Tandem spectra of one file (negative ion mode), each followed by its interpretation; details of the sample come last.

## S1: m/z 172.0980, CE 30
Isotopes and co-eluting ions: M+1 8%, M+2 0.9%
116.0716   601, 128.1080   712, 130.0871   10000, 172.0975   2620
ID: Ion C8H14NO3-, likely [M-H]- of C8H15NO3; structure open. Likely class: Carboxylic acids and derivatives. It comes off at 362 s.
Annotated peaks: 116.0716 C5H10NO2-; 128.1080 C7H14NO-; 130.0871 C6H12NO2-; 172.0975 precursor
Chance of each structure for C8H15NO3 [M-H]-: N-acetyl-l-leucine, CC(=O)NC(CC(C)C)C(=O)O (0.16); N-Acetyl-allo-isoleucine, CCC(C)C(NC(C)=O)C(=O)O (0.05); N-acetyl-d-norleucine, CCCCC(NC(C)=O)C(=O)O (0.03); something else (0.76)

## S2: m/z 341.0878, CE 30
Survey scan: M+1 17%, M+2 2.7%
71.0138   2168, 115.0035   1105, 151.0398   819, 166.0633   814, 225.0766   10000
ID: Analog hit: Sinapoyl malate | COc1cc(C=CC(=O)OC(CC(=O)O)C(=O)O)cc(OC)c1O | [M-H]- | delta +2.0157 | +H2. Likely C15H18O9, observed as [M-H]-. Most simply two more hydrogens (a reduced form), position undetermined. Treat the relationship as a lead only. It comes off at 404 s.
Annotated peaks: 71.0138 C3H3O2-; 115.0035 C4H3O4-; 151.0398 C8H7O3-; 225.0766 C11H13O5-

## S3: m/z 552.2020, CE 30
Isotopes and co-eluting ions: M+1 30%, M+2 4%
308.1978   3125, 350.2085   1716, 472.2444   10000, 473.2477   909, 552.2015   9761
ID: Ion C25H34N3O9S-, likely [M-H]- of C25H35N3O9S; structure open. Likely class: Organic sulfuric acids and derivatives. It comes off at 342 s.
Annotated peaks: 308.1978 C16H26N3O3-; 350.2085 C18H28N3O4-; 472.2444 C25H34N3O6-; 552.2015 precursor

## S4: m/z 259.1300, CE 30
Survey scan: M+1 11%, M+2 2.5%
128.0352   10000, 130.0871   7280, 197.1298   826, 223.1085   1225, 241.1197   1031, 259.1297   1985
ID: Composition C11H19N2O5-; not identified further. Likely class: Carboxylic acids and derivatives. It comes off at 265 s.
Annotated peaks: 128.0352 C5H6NO3-; 130.0871 C6H12NO2-; 197.1298 C10H17N2O2-; 223.1085 C11H15N2O3-; 241.1197 C11H17N2O4-; 259.1297 precursor

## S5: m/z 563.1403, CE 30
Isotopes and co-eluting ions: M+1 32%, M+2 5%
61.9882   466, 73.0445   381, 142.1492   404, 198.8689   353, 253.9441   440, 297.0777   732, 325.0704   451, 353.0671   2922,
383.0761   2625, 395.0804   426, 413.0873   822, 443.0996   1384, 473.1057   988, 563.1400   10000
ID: Level 2: Isoschaftoside | C26H28O14 | [M-H]- | c1(-c2ccc(O)cc2)cc(=O)c2c(O)c(C3OCC(O)C(O)C3O)c(O)c(C3OC(CO)C(O)C(O)C3O)c2o1 Alternative with the same formula: Schaftoside (O=c1cc(-c2ccc(O)cc2)oc2c(C3OCC(O)C(O)C3O)c(O)c(C3OC(CO)C(O)C(O)C3O)c(O)c12). It comes off at 382 s.
Annotated peaks: 325.0704 C18H13O6-; 353.0671 C19H13O7-; 383.0761 C20H15O8-; 413.0873 C21H17O9-; 563.1400 precursor

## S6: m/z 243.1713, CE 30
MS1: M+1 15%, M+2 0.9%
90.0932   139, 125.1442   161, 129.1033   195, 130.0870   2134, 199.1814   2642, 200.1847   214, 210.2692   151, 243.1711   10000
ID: Composition C12H23N2O3-; not identified further. Likely class: Carboxylic acids and derivatives. It comes off at 335 s.
Annotated peaks: 90.0932 C4H12NO-; 129.1033 C6H13N2O-; 130.0870 C6H12NO2-; 199.1814 C11H23N2O-; 243.1711 precursor

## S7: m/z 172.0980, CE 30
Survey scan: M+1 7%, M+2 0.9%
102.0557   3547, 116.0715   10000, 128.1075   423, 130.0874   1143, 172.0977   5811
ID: Ion C8H14NO3-, likely [M-H]- of C8H15NO3; structure open. It comes off at 346 s.
Annotated peaks: 102.0557 C4H8NO2-; 116.0715 C5H10NO2-; 128.1075 C7H14NO-; 130.0874 C6H12NO2-; 172.0977 precursor
Chance of each structure for C8H15NO3 [M-H]-: 3-methyl-2-(propanoylamino)butanoic acid, CCC(=O)NC(C(=O)O)C(C)C (0.33); something else (0.67)

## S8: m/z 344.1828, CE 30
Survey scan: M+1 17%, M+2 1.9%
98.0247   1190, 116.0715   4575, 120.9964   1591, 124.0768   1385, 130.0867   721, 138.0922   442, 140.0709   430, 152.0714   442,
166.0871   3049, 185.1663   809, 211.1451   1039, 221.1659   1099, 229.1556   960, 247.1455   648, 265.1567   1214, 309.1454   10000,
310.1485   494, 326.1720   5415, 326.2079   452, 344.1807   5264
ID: Ion C15H26N3O6-, likely [M-H]- of C15H27N3O6; structure open. Likely class: Polypeptides. It comes off at 331 s.
Annotated peaks: 98.0247 C4H4NO2-; 116.0715 C5H10NO2-; 124.0768 C7H10NO-; 130.0867 C6H12NO2-; 138.0922 C8H12NO-; 140.0709 C7H10NO2-; 152.0714 C8H10NO2-; 166.0871 C9H12NO2-; 185.1663 C10H21N2O-; 211.1451 C11H19N2O2-; 221.1659 C13H21N2O-; 229.1556 C11H21N2O3-; 247.1455 C14H19N2O2-; 309.1454 C15H21N2O5-; 326.1720 C15H24N3O5-; 344.1807 precursor
Chance of each structure for C15H27N3O6 [M-H]-: Asp-Leu-Val, CC(C)CC(NC(=O)C(N)CC(=O)O)C(=O)NC(C(=O)O)C(C)C (0.08); Asp-Val-Ile, CCC(C)C(NC(=O)C(NC(=O)C(N)CC(=O)O)C(C)C)C(=O)O (0.07); Asp-Val-Leu, CC(C)CC(NC(=O)C(NC(=O)C(N)CC(=O)O)C(C)C)C(=O)O (0.06); Asp-Ile-Val, CCC(C)C(NC(=O)C(N)CC(=O)O)C(=O)NC(C(=O)O)C(C)C (0.04); something else (0.75)

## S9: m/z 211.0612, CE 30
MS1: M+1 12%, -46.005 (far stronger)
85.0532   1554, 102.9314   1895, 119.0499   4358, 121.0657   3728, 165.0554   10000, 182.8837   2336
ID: Composition C10H11O5-; not identified further. Likely class: Phenylpropanoic acids. It comes off at 413 s.
Annotated peaks: 119.0499 C8H7O-; 121.0657 C8H9O-; 165.0554 C9H9O3-

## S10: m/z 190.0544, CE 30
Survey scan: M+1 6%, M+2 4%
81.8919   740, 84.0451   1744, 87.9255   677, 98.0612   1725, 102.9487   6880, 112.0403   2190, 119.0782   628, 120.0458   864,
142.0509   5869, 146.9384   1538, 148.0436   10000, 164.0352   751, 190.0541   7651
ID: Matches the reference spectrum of N-acetyl-dl-methionine. Formula C7H13NO3S, ion [M-H]-, structure CSCCC(NC(C)=O)C(=O)O. It comes off at 272 s.
Annotated peaks: 84.0451 C4H6NO-; 98.0612 C5H8NO-; 112.0403 C5H6NO2-; 142.0509 C6H8NO3-; 148.0436 C5H10NO2S-; 190.0541 precursor

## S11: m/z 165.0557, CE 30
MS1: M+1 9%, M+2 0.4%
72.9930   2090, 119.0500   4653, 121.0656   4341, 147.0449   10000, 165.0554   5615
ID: Composition C9H9O3-; not identified further. May be an in-source fragment. It comes off at 413 s.
Annotated peaks: 72.9930 C2HO3-; 119.0500 C8H7O-; 121.0656 C8H9O-; 147.0449 C9H7O2-; 165.0554 precursor

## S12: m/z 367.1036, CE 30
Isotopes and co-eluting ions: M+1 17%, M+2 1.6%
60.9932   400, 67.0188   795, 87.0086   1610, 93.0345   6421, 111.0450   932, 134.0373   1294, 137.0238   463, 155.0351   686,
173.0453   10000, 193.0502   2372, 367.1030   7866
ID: Composition C17H19O9-; not identified further. Likely class: Organooxygen compounds. It comes off at 362 s.
Annotated peaks: 60.9932 CHO3-; 67.0188 C4H3O-; 87.0086 C3H3O3-; 93.0345 C6H5O-; 111.0450 C6H7O2-; 134.0373 C8H6O2-•; 137.0238 C7H5O3-; 155.0351 C7H7O4-; 173.0453 C7H9O5-; 193.0502 C10H9O4-; 367.1030 precursor

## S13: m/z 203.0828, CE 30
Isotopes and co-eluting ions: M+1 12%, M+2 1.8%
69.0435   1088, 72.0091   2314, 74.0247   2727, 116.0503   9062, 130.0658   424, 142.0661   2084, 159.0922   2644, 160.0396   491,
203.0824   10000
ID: [M-H]- of Tryptophan (C11H12N2O2); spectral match. NC(Cc1c[nH]c2ccccc12)C(=O)O Isomers are not excluded. It comes off at 255 s.
Annotated peaks: 72.0091 C2H2NO2-; 74.0247 C2H4NO2- glycinate; 116.0503 C8H6N- (*c1c[nH]c2ccccc12); 130.0658 C9H8N- (*Cc1c[nH]c2ccccc12); 142.0661 C10H8N-; 159.0922 C10H11N2-; 203.0824 precursor

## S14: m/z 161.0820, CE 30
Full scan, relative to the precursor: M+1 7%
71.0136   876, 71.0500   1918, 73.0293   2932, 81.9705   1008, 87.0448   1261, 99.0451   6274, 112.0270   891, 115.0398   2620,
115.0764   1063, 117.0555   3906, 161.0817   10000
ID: Composition C7H13O4-; not identified further. It comes off at 320 s.
Annotated peaks: 71.0136 C3H3O2-; 71.0500 C4H7O-; 73.0293 C3H5O2-; 87.0448 C4H7O2-; 99.0451 C5H7O2-; 115.0398 C5H7O3-; 115.0764 C6H11O2-; 117.0555 C5H9O3-; 161.0817 precursor

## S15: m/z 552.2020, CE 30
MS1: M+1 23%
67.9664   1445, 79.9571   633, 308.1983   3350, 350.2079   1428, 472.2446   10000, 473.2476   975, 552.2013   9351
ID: Ion C25H34N3O9S-, likely [M-H]- of C25H35N3O9S; structure open. Likely class: Organic sulfuric acids and derivatives. It comes off at 327 s.
Annotated peaks: 308.1983 C16H26N3O3-; 350.2079 C18H28N3O4-; 472.2446 C25H34N3O6-; 552.2013 precursor

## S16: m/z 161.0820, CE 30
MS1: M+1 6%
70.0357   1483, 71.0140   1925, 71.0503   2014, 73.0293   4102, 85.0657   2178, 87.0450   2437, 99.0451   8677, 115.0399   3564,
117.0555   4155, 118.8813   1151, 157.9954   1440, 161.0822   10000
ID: Composition C7H13O4-; not identified further. It comes off at 268 s.
Annotated peaks: 71.0140 C3H3O2-; 71.0503 C4H7O-; 73.0293 C3H5O2-; 85.0657 C5H9O-; 87.0450 C4H7O2-; 99.0451 C5H7O2-; 115.0399 C5H7O3-; 117.0555 C5H9O3-; 161.0822 precursor

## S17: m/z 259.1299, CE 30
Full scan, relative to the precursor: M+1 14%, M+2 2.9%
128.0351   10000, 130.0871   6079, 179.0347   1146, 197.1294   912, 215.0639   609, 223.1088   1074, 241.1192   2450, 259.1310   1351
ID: Composition C11H19N2O5-; not identified further. Likely class: Carboxylic acids and derivatives. It comes off at 281 s.
Annotated peaks: 128.0351 C5H6NO3-; 130.0871 C6H12NO2-; 197.1294 C10H17N2O2-; 223.1088 C11H15N2O3-; 241.1192 C11H17N2O4-; 259.1310 precursor

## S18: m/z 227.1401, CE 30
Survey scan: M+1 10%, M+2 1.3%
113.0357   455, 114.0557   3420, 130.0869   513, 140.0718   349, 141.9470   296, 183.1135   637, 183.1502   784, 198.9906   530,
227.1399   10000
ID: Ion C11H19N2O3-, likely [M-H]- of C11H20N2O3; structure open. Likely class: Carboxylic acids and derivatives. It comes off at 249 s.
Annotated peaks: 113.0357 C4H5N2O2-; 114.0557 C5H8NO2-; 130.0869 C6H12NO2-; 140.0718 C7H10NO2-; 183.1135 C9H15N2O2-; 183.1502 C10H19N2O-; 227.1399 precursor
Chance of each structure for C11H20N2O3 [M-H]-: Leucylproline, CC(C)CC(N)C(=O)N1CCCC1C(=O)O (0.13); H-Ile-Pro-OH, CCC(C)C(N)C(=O)N1CCCC1C(=O)O (0.10); something else (0.77)

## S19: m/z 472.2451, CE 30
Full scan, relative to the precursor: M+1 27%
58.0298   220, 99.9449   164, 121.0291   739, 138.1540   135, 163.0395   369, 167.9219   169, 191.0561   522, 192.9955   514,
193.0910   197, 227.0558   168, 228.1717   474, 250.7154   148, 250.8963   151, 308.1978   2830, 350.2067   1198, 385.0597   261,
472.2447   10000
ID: Composition C25H34N3O6-; not identified further. Likely class: Phenols. It comes off at 273 s.
Annotated peaks: 58.0298 C2H4NO-; 121.0291 C7H5O2-; 163.0395 C9H7O3-; 191.0561 C7H11O6-; 227.0558 C10H11O6-; 228.1717 C11H22N3O2-; 308.1978 C16H26N3O3-; 472.2447 precursor

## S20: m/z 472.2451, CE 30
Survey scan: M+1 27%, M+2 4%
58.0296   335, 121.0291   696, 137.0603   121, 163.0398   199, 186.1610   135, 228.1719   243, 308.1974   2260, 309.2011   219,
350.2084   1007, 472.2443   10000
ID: Composition C25H34N3O6-; not identified further. Likely class: Phenols. It comes off at 304 s.
Annotated peaks: 58.0296 C2H4NO-; 121.0291 C7H5O2-; 137.0603 C8H9O2-; 163.0398 C9H7O3-; 186.1610 C9H20N3O-; 228.1719 C11H22N3O2-; 308.1974 C16H26N3O3-; 350.2084 C18H28N3O4-; 472.2443 precursor

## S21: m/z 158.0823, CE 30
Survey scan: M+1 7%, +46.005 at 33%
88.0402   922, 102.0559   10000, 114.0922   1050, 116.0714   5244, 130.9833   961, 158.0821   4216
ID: Ion C7H12NO3-, likely [M-H]- of C7H13NO3; structure open. Likely class: Carboxylic acids and derivatives. It comes off at 257 s.
Annotated peaks: 88.0402 C3H6NO2-; 102.0559 C4H8NO2-; 114.0922 C6H12NO-; 116.0714 C5H10NO2-; 158.0821 precursor

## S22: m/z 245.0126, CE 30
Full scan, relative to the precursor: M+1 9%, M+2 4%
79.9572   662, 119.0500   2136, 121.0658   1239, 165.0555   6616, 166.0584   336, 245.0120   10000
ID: Ion C9H9O6S-, likely [M-H]- of C9H10O6S; structure open. It comes off at 324 s.
Annotated peaks: 119.0500 C8H7O-; 121.0658 C8H9O-; 165.0555 C9H9O3-; 245.0120 precursor
Chance of each structure for C9H10O6S [M-H]-: 2-[4-(sulfooxy)phenyl]propanoic acid, CC(C(=O)O)c1ccc(OS(=O)(=O)O)cc1 (0.13); 3-[4-(sulfooxy)phenyl]propanoic acid, O=C(O)CCc1ccc(OS(=O)(=O)O)cc1 (0.12); 3-(3-Hydroxyphenyl)propionic acid sulfate, O=C(O)CCc1cccc(OS(=O)(=O)O)c1 (0.11); something else (0.64)

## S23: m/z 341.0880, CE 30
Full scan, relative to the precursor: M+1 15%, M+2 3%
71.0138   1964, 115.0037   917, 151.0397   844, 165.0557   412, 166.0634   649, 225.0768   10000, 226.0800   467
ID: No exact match. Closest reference: Sinapoyl malate, COc1cc(C=CC(=O)OC(CC(=O)O)C(=O)O)cc(OC)c1O ([M-H]- 339.0722), shifted by +2.0157 (+H2). That gives C15H18O9 ([M-H]-). The link is tentative. It comes off at 373 s.
Annotated peaks: 71.0138 C3H3O2-; 115.0037 C4H3O4-; 151.0397 C8H7O3-; 165.0557 C9H9O3-; 225.0768 C11H13O5-

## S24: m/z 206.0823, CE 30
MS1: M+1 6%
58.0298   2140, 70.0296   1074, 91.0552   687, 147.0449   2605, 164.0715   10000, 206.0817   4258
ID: [M-H]-, C11H13NO3, CC(=O)NC(Cc1ccccc1)C(=O)O, N-acetylphenylalanine [level 2]. Belongs to Organic acids and derivatives > Carboxylic acids and derivatives. It comes off at 423 s.
Annotated peaks: 58.0298 C2H4NO-; 70.0296 C3H4NO-; 91.0552 C7H7- (*Cc1ccccc1); 147.0449 C9H7O2- (*C(Cc1ccccc1)C(=O)O); 164.0715 C9H10NO2-; 206.0817 precursor

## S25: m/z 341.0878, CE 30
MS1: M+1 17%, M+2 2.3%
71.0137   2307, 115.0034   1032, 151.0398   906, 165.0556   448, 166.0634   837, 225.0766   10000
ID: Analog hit: Sinapoyl malate | COc1cc(C=CC(=O)OC(CC(=O)O)C(=O)O)cc(OC)c1O | [M-H]- | delta +2.0157 | +H2. That gives C15H18O9 ([M-H]-). Probably two more hydrogens (a reduced form); the site is not known. The formula is firmer than the structure. It comes off at 389 s.
Annotated peaks: 71.0137 C3H3O2-; 115.0034 C4H3O4-; 151.0398 C8H7O3-; 165.0556 C9H9O3-; 225.0766 C11H13O5-

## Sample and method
Acquired on: Thermo Scientific Q Exactive Plus
MassIVE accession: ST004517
